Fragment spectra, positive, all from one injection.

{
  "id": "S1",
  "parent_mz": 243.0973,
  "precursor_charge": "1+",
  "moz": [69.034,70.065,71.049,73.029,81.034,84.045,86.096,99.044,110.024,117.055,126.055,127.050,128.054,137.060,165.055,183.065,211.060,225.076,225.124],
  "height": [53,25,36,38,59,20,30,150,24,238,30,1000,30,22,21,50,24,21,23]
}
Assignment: Thymidine, C10H14N2O5, [M+H]+, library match (level 2). SMILES Cc1cn(C2CC(O)C(CO)O2)c(=O)[nH]c1=O Regioisomers cannot be ruled out by MS2. It comes off at 30 s.
Peak assignments: 127.050 C5H7N2O2+ (*n1cc(C)c(=O)[nH]c1=O); 117.055 C5H9O3+ (*C1CC(O)C(CO)O1); 110.024 C5H4NO2+; 99.044 C5H7O2+; 84.045 C4H6NO+; 81.034 C5H5O+; 73.029 C3H5O2+; 71.049 C4H7O+; 69.034 C4H5O+

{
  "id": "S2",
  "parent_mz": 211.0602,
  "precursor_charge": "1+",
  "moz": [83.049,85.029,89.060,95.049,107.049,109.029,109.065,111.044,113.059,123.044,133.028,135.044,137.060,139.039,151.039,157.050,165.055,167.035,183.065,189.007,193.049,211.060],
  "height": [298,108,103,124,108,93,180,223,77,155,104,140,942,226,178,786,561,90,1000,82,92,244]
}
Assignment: The ion is C10H11O5+. Confidence 1.00. It comes off at 31 s.
Peak assignments: 211.060 C10H11O5+ (precursor); 193.049 C10H9O4+ loss of H2O; 183.065 C9H11O4+ loss of CO; 167.035 C8H7O4+ loss of C2H4O; 165.055 C9H9O3+ loss of CH2O2; 157.050 C7H9O4+ loss of C3H2O; 151.039 C8H7O3+ loss of C2H4O2; 139.039 C7H7O3+ loss of C3H4O2; 137.060 C8H9O2+ loss of C2H2O3; 135.044 C8H7O2+ loss of C2H4O3; 133.028 C8H5O2+ loss of C2H6O3; 123.044 C7H7O2+ loss of C3H4O3; 113.059 C6H9O2+ loss of C4H2O3; 111.044 C6H7O2+; 109.065 C7H9O+; 109.029 C6H5O2+; 107.049 C7H7O+; 95.049 C6H7O+; 85.029 C4H5O2+; 83.049 C5H7O+

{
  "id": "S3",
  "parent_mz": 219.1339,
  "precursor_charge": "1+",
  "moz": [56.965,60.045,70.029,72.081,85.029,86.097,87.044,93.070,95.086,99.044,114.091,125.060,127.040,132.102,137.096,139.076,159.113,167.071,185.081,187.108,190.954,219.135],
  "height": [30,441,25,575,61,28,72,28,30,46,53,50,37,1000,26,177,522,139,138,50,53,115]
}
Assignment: Likely formula C9H18N2O4 ([M+H]+, ion C9H19N2O4+). Likely class: Carboxylic acids and derivatives. Confidence 0.95. It comes off at 43 s.
Candidates for C9H18N2O4 [M+H]+, with the chance of each: COC(=O)C(NC(=O)C(N)CO)C(C)C (in silico) 18%; none of these 82%
Peak assignments: 219.135 C9H19N2O4+ (precursor); 187.108 C8H15N2O3+ loss of CH4O; 139.076 C8H11O2+ loss of CH8N2O2; 132.102 C6H14NO2+ loss of C3H5NO2; 125.060 C7H9O2+ loss of C2H10N2O2; 114.091 C6H12NO+; 99.044 C5H7O2+; 87.044 C4H7O2+; 85.029 C4H5O2+; 72.081 C4H10N+; 60.045 C2H6NO+

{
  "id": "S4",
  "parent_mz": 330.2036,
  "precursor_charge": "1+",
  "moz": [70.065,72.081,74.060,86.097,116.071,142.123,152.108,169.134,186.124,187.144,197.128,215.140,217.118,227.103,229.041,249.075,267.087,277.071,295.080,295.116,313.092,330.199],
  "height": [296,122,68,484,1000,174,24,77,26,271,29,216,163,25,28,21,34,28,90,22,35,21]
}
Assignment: Likely formula C15H27N3O5 ([M+H]+, ion C15H28N3O5+). Confidence 0.95. It comes off at 54 s.
Candidates for C15H27N3O5 [M+H]+, with the chance of each: Ile-Thr-Pro, CCC(C)C(N)C(=O)NC(C(=O)N1CCCC1C(=O)O)C(C)O 49%; none of these 51%
Peak assignments: 330.199 C15H28N3O5+ (precursor); 217.118 C9H17N2O4+; 215.140 C10H19N2O3+; 187.144 C9H19N2O2+; 169.134 C9H17N2O+; 142.123 C8H16NO+; 116.071 C5H10NO2+; 86.097 C5H12N+; 74.060 C3H8NO+; 72.081 C4H10N+; 70.065 C4H8N+

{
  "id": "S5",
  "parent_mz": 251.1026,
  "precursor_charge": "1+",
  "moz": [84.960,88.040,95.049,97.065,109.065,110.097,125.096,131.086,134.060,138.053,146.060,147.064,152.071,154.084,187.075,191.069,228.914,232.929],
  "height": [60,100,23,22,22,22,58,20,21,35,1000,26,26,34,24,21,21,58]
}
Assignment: The ion is C12H15N2O4+. Confidence 0.98. It comes off at 57 s.
Peak assignments: 146.060 C9H8NO+; 125.096 C8H13O+; 88.040 C3H6NO2+

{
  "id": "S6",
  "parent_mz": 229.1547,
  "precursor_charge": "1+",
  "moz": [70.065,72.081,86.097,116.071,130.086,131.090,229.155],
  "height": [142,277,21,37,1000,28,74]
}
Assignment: Likely formula C11H20N2O3 ([M+H]+, ion C11H21N2O3+). Likely class: Carboxylic acids and derivatives. Confidence 0.99. It comes off at 81 s.
Peak assignments: 229.155 C11H21N2O3+ (precursor); 130.086 C6H12NO2+ loss of C5H9NO; 72.081 C4H10N+; 70.065 C4H8N+

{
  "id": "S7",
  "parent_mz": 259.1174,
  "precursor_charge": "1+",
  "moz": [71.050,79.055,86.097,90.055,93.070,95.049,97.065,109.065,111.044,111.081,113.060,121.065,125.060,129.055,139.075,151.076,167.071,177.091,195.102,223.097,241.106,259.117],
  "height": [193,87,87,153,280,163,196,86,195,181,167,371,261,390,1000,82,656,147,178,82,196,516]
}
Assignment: The ion is C12H19O6+. Confidence 0.99. It comes off at 84 s.
Peak assignments: 259.117 C12H19O6+ (precursor); 241.106 C12H17O5+ loss of H2O; 223.097 C12H15O4+ loss of 2 H2O; 195.102 C11H15O3+ loss of CH2O2 + H2O; 177.091 C11H13O2+ loss of CH6O4; 167.071 C9H11O3+ loss of C3H8O3; 151.076 C9H11O2+; 139.075 C8H11O2+; 129.055 C6H9O3+; 125.060 C7H9O2+; 121.065 C8H9O+; 113.060 C6H9O2+; 111.081 C7H11O+; 111.044 C6H7O2+; 109.065 C7H9O+; 97.065 C6H9O+; 95.049 C6H7O+; 93.070 C7H9+; 79.055 C6H7+; 71.050 C4H7O+

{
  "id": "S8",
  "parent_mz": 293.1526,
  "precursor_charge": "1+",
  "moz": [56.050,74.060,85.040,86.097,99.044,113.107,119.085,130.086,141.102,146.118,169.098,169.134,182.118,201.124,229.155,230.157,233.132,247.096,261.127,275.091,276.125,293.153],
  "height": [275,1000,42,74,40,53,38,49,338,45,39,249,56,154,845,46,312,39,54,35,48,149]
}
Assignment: Likely formula C12H24N2O4S ([M+H]+, ion C12H25N2O4S+). Confidence 0.77. It comes off at 101 s.
Peak assignments: 293.153 C12H25N2O4S+ (precursor); 261.127 C11H21N2O3S+ loss of CH4O; 233.132 C10H21N2O2S+ loss of C2H4O2; 229.155 C11H21N2O3+ loss of CH4OS; 201.124 C9H17N2O3+ loss of C3H8OS; 182.118 C10H16NO2+; 169.134 C9H17N2O+; 146.118 C7H16NO2+; 141.102 C7H13N2O+; 130.086 C6H12NO2+; 113.107 C6H13N2+; 99.044 C5H7O2+; 86.097 C5H12N+; 85.040 C3H5N2O+; 74.060 C3H8NO+; 56.050 C3H6N+

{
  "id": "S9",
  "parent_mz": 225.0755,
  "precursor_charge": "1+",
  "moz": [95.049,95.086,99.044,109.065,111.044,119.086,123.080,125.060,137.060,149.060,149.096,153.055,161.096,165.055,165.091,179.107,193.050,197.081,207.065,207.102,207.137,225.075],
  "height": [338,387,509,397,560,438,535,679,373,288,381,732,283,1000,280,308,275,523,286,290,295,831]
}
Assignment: The ion is C11H13O5+. Confidence 0.99. It comes off at 107 s.
Peak assignments: 225.075 C11H13O5+ (precursor); 207.065 C11H11O4+ loss of H2O; 197.081 C10H13O4+ loss of CO; 193.050 C10H9O4+ loss of CH4O; 165.055 C9H9O3+ loss of C2H4O2; 153.055 C8H9O3+ loss of C3H4O2; 149.060 C9H9O2+ loss of C2H4O3; 137.060 C8H9O2+ loss of C3H4O3; 125.060 C7H9O2+; 123.080 C8H11O+; 119.086 C9H11+; 111.044 C6H7O2+; 109.065 C7H9O+; 99.044 C5H7O2+; 95.086 C7H11+; 95.049 C6H7O+

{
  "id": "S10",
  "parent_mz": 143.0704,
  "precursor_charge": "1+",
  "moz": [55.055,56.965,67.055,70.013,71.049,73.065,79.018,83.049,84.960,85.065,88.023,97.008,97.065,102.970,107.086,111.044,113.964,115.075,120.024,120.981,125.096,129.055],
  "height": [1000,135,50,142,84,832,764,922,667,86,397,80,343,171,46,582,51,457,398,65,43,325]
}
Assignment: The ion is C7H11O3+. Confidence 1.00. It comes off at 109 s.
Candidates for C7H12O4 [M+H-H2O]+, with the chance of each: Methyl hexanedioate, COC(=O)CCCCC(=O)O 18%; none of these 82%
Peak assignments: 129.055 C6H9O3+ loss of CH2; 115.075 C6H11O2+ loss of CO; 111.044 C6H7O2+ loss of CH4O; 97.065 C6H9O+ loss of CH2O2; 85.065 C5H9O+ loss of C2H2O2; 83.049 C5H7O+ loss of C2H4O2; 79.018 C5H3O+ loss of C2H8O2; 73.065 C4H9O+ loss of C3H2O2; 71.049 C4H7O+ loss of C3H4O2; 67.055 C5H7+ loss of C2H4O3; 55.055 C4H7+ loss of C3H4O3

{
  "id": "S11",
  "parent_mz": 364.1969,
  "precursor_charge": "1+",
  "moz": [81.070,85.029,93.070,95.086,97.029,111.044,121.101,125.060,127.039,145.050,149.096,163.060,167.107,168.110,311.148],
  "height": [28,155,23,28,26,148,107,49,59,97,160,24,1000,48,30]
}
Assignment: Likely formula C16H26O8 ([M+NH4]+, ion C16H30NO8+). Confidence 0.99. It comes off at 111 s.
Peak assignments: 167.107 C10H15O2+; 145.050 C6H9O4+; 127.039 C6H7O3+; 125.060 C7H9O2+; 111.044 C6H7O2+; 85.029 C4H5O2+

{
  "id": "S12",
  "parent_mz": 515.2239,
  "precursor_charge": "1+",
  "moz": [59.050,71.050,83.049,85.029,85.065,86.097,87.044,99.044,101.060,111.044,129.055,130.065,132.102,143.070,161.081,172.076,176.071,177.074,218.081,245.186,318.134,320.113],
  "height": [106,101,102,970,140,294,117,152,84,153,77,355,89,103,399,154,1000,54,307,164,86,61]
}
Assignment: Likely formula C23H31NO11 ([M+NH4]+, ion C23H35N2O11+). Likely class: Nucleoside and nucleotide analogues. Confidence 0.99. It comes off at 116 s.
Peak assignments: 320.113 C16H18NO6+; 318.134 C17H20NO5+; 245.186 C12H25N2O3+; 218.081 C12H12NO3+; 176.071 C10H10NO2+; 172.076 C11H10NO+; 161.081 C7H13O4+; 143.070 C7H11O3+; 132.102 C6H14NO2+; 130.065 C9H8N+; 129.055 C6H9O3+; 111.044 C6H7O2+; 101.060 C5H9O2+; 99.044 C5H7O2+; 87.044 C4H7O2+; 86.097 C5H12N+; 85.065 C5H9O+; 85.029 C4H5O2+; 83.049 C5H7O+; 71.050 C4H7O+; 59.050 C3H7O+

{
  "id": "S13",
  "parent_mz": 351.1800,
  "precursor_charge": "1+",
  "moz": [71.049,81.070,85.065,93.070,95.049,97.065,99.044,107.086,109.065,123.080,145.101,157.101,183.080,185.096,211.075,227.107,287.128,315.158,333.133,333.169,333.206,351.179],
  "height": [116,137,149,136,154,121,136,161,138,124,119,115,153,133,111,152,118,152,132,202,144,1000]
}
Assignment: Likely formula C19H26O6 ([M+H]+, ion C19H27O6+). Confidence 0.81. It comes off at 117 s.
Peak assignments: 351.179 C19H27O6+ (precursor); 333.169 C19H25O5+ loss of H2O; 315.158 C19H23O4+ loss of 2 H2O; 287.128 C17H19O4+ loss of C2H8O2; 185.096 C13H13O+; 183.080 C13H11O+; 157.101 C12H13+; 123.080 C8H11O+; 109.065 C7H9O+; 107.086 C8H11+; 99.044 C5H7O2+; 97.065 C6H9O+; 95.049 C6H7O+; 93.070 C7H9+; 85.065 C5H9O+; 81.070 C6H9+; 71.049 C4H7O+

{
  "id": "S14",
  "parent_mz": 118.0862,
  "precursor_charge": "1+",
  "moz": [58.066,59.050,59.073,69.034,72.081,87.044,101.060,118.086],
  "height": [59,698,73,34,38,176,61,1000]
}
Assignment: The ion is C5H12NO2+. Confidence 0.99. It comes off at 122 s.
Peak assignments: 118.086 C5H12NO2+ (precursor); 101.060 C5H9O2+ loss of NH3; 87.044 C4H7O2+ loss of CH5N; 72.081 C4H10N+ loss of CH2O2; 69.034 C4H5O+ loss of CH7NO; 59.050 C3H7O+ loss of C2H5NO; 58.066 C3H8N+ loss of C2H4O2

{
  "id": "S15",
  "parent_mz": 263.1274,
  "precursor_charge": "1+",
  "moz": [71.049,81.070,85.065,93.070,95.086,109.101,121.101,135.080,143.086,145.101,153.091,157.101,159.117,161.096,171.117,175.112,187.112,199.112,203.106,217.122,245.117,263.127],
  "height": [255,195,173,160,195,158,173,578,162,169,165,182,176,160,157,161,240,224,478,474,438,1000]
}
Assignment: The ion is C15H19O4+. Confidence 1.00. It comes off at 125 s.
Peak assignments: 263.127 C15H19O4+ (precursor); 245.117 C15H17O3+ loss of H2O; 217.122 C14H17O2+ loss of CH2O2; 203.106 C13H15O2+ loss of C2H4O2; 199.112 C14H15O+ loss of CH2O2 + H2O; 187.112 C13H15O+ loss of C2H4O3; 175.112 C12H15O+ loss of C3H4O3; 171.117 C13H15+ loss of C2H4O4; 161.096 C11H13O+; 157.101 C12H13+; 153.091 C9H13O2+; 143.086 C11H11+; 135.080 C9H11O+; 109.101 C8H13+; 95.086 C7H11+; 93.070 C7H9+; 85.065 C5H9O+; 81.070 C6H9+; 71.049 C4H7O+

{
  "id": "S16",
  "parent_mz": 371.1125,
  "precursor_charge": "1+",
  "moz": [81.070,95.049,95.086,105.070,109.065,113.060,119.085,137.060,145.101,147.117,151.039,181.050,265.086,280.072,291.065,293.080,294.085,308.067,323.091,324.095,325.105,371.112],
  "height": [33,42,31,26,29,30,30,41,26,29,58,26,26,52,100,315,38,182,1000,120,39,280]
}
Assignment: The ion is C20H19O7+. Confidence 0.97. It comes off at 126 s.
Peak assignments: 371.112 C20H19O7+ (precursor); 323.091 C19H15O5+ loss of CH4O2; 308.067 C18H12O5+•; 293.080 C18H13O4+ loss of C2H6O3; 291.065 C18H11O4+ loss of C2H8O3; 151.039 C8H7O3+; 137.060 C8H9O2+; 95.049 C6H7O+

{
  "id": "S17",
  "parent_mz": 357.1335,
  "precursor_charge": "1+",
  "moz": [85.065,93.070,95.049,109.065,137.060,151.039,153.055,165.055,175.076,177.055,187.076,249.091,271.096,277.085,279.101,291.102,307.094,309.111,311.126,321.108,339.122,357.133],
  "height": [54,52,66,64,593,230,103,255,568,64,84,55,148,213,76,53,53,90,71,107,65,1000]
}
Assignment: The ion is C20H21O6+. Confidence 1.00. It comes off at 126 s.
Peak assignments: 357.133 C20H21O6+ (precursor); 339.122 C20H19O5+ loss of H2O; 309.111 C19H17O4+ loss of CH4O2; 291.102 C19H15O3+ loss of CH6O3; 279.101 C18H15O3+ loss of C2H6O3; 277.085 C18H13O3+ loss of C2H8O3; 271.096 C16H15O4+ loss of C4H6O2; 249.091 C17H13O2+; 187.076 C12H11O2+; 177.055 C10H9O3+; 175.076 C11H11O2+; 165.055 C9H9O3+; 153.055 C8H9O3+; 151.039 C8H7O3+; 137.060 C8H9O2+; 109.065 C7H9O+; 95.049 C6H7O+; 93.070 C7H9+; 85.065 C5H9O+

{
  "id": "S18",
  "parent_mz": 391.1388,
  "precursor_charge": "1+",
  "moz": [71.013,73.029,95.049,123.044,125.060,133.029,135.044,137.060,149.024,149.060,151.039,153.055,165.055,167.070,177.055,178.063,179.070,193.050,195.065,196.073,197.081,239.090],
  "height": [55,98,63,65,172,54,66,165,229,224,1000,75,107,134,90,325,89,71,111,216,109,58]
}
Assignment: The ion is C20H23O8+. Confidence 0.94. It comes off at 134 s.
Peak assignments: 197.081 C10H13O4+; 196.073 C10H12O4+•; 195.065 C10H11O4+; 193.050 C10H9O4+; 179.070 C10H11O3+; 178.063 C10H10O3+•; 177.055 C10H9O3+; 167.070 C9H11O3+; 165.055 C9H9O3+; 153.055 C8H9O3+; 151.039 C8H7O3+; 149.060 C9H9O2+; 149.024 C8H5O3+; 137.060 C8H9O2+; 135.044 C8H7O2+; 133.029 C8H5O2+; 125.060 C7H9O2+; 123.044 C7H7O2+; 95.049 C6H7O+; 73.029 C3H5O2+; 71.013 C3H3O2+

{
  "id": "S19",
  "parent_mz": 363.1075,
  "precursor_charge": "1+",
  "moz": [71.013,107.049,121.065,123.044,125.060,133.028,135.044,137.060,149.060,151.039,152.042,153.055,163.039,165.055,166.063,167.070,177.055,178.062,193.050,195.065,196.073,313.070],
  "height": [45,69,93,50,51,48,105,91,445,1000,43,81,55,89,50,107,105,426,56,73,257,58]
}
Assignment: Likely formula C18H18O8 ([M+H]+, ion C18H19O8+). Confidence 0.88. It comes off at 136 s.
Candidates for C18H18O8 [M+H]+, with the chance of each: COc1cc(C(=O)C(CO)Oc2ccc(C(=O)O)cc2OC)ccc1O (in silico) 18%; none of these 82%
Peak assignments: 313.070 C17H13O6+ loss of CH6O2; 196.073 C10H12O4+•; 195.065 C10H11O4+; 193.050 C10H9O4+; 178.062 C10H10O3+•; 177.055 C10H9O3+; 167.070 C9H11O3+; 165.055 C9H9O3+; 163.039 C9H7O3+; 153.055 C8H9O3+; 151.039 C8H7O3+; 149.060 C9H9O2+; 137.060 C8H9O2+; 135.044 C8H7O2+; 133.028 C8H5O2+; 125.060 C7H9O2+; 123.044 C7H7O2+; 121.065 C8H9O+; 107.049 C7H7O+; 71.013 C3H3O2+

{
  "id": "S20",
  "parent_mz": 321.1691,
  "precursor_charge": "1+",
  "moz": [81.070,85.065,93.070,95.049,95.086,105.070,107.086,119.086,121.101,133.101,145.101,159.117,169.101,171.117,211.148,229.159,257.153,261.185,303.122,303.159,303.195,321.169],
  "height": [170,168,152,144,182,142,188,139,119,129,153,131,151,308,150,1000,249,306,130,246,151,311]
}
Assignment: The ion is C18H25O5+. Confidence 1.00. It comes off at 136 s.
Peak assignments: 321.169 C18H25O5+ (precursor); 303.159 C18H23O4+ loss of H2O; 257.153 C17H21O2+ loss of CH2O2 + H2O; 229.159 C16H21O+ loss of C2H4O4; 211.148 C16H19+; 171.117 C13H15+; 169.101 C13H13+; 119.086 C9H11+; 107.086 C8H11+; 105.070 C8H9+; 95.086 C7H11+; 95.049 C6H7O+; 93.070 C7H9+; 85.065 C5H9O+; 81.070 C6H9+

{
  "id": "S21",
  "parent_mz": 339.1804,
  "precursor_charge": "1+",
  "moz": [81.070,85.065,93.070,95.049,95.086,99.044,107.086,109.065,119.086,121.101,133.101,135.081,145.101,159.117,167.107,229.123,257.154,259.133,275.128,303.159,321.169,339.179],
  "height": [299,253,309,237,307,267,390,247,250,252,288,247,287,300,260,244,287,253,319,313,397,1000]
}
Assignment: Tentative composition C18H27O6+. Confidence 0.88. It comes off at 137 s.
Peak assignments: 339.179 C18H27O6+ (precursor); 321.169 C18H25O5+ loss of H2O; 303.159 C18H23O4+ loss of 2 H2O; 275.128 C16H19O4+ loss of C2H8O2; 259.133 C16H19O3+ loss of C2H8O3; 257.154 C17H21O2+ loss of CH6O4; 229.123 C15H17O2+; 167.107 C10H15O2+; 135.081 C9H11O+; 119.086 C9H11+; 109.065 C7H9O+; 107.086 C8H11+; 99.044 C5H7O2+; 95.086 C7H11+; 95.049 C6H7O+; 93.070 C7H9+; 85.065 C5H9O+; 81.070 C6H9+

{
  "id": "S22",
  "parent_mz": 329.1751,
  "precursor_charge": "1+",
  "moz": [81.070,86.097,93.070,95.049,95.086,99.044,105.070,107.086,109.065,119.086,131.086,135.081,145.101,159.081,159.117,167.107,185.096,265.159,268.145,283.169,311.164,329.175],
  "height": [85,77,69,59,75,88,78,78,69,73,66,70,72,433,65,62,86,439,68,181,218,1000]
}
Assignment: Formula only (level 4): ion C20H25O4+; adduct uncertain. It comes off at 143 s.
Peak assignments: 329.175 C20H25O4+ (precursor); 311.164 C20H23O3+ loss of H2O; 283.169 C19H23O2+ loss of CH2O2; 268.145 C18H20O2+•; 265.159 C19H21O+ loss of CH2O2 + H2O; 185.096 C13H13O+; 167.107 C10H15O2+; 159.081 C11H11O+; 135.081 C9H11O+; 119.086 C9H11+; 109.065 C7H9O+; 107.086 C8H11+; 105.070 C8H9+; 99.044 C5H7O2+; 95.086 C7H11+; 95.049 C6H7O+; 93.070 C7H9+; 81.070 C6H9+

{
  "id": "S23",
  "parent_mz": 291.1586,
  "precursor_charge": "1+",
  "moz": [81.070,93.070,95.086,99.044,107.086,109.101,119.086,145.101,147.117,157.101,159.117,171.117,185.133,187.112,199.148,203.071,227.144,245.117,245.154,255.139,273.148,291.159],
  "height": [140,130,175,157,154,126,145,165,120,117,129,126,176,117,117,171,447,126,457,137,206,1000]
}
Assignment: The ion is C17H23O4+. Confidence 1.00. It comes off at 143 s.
Peak assignments: 291.159 C17H23O4+ (precursor); 273.148 C17H21O3+ loss of H2O; 255.139 C17H19O2+ loss of 2 H2O; 245.154 C16H21O2+ loss of CH2O2; 245.117 C15H17O3+ loss of C2H6O; 227.144 C16H19O+ loss of CH2O2 + H2O; 203.071 C12H11O3+ loss of C5H12O; 199.148 C15H19+ loss of C2H4O4; 187.112 C13H15O+; 185.133 C14H17+; 171.117 C13H15+; 157.101 C12H13+; 119.086 C9H11+; 109.101 C8H13+; 107.086 C8H11+; 99.044 C5H7O2+; 95.086 C7H11+; 93.070 C7H9+; 81.070 C6H9+

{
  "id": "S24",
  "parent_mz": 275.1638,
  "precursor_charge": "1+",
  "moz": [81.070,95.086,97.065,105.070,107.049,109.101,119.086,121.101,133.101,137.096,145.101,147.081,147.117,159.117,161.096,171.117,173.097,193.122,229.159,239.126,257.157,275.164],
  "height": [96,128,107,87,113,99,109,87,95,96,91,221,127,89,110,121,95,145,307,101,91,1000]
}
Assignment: The ion is C17H23O3+. Confidence 1.00. It comes off at 144 s.
Peak assignments: 275.164 C17H23O3+ (precursor); 229.159 C16H21O+ loss of CH2O2; 193.122 C12H17O2+ loss of C5H6O; 173.097 C12H13O+; 171.117 C13H15+; 161.096 C11H13O+; 147.081 C10H11O+; 137.096 C9H13O+; 119.086 C9H11+; 109.101 C8H13+; 107.049 C7H7O+; 105.070 C8H9+; 97.065 C6H9O+; 95.086 C7H11+; 81.070 C6H9+

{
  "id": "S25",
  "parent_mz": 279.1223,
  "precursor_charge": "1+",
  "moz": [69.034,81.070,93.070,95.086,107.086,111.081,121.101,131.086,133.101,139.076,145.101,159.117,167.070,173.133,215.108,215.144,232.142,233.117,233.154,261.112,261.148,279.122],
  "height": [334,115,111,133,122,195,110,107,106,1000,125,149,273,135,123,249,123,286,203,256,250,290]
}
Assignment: Tentative composition C15H19O5+. Confidence 0.78. It comes off at 145 s.
Peak assignments: 279.122 C15H19O5+ (precursor); 261.112 C15H17O4+ loss of H2O; 233.117 C14H17O3+ loss of CH2O2; 215.108 C14H15O2+ loss of CH2O2 + H2O; 167.070 C9H11O3+; 139.076 C8H11O2+; 111.081 C7H11O+; 107.086 C8H11+; 95.086 C7H11+; 93.070 C7H9+; 81.070 C6H9+; 69.034 C4H5O+

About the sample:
Source given for the study: environmental samples
Instrument: Q Exactive
Study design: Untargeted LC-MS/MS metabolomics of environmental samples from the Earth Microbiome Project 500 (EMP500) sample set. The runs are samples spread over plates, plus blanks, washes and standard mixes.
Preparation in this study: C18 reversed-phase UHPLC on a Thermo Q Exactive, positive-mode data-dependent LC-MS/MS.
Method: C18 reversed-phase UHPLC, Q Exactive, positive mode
Data set: EMP 500 Metabolomics
Keywords: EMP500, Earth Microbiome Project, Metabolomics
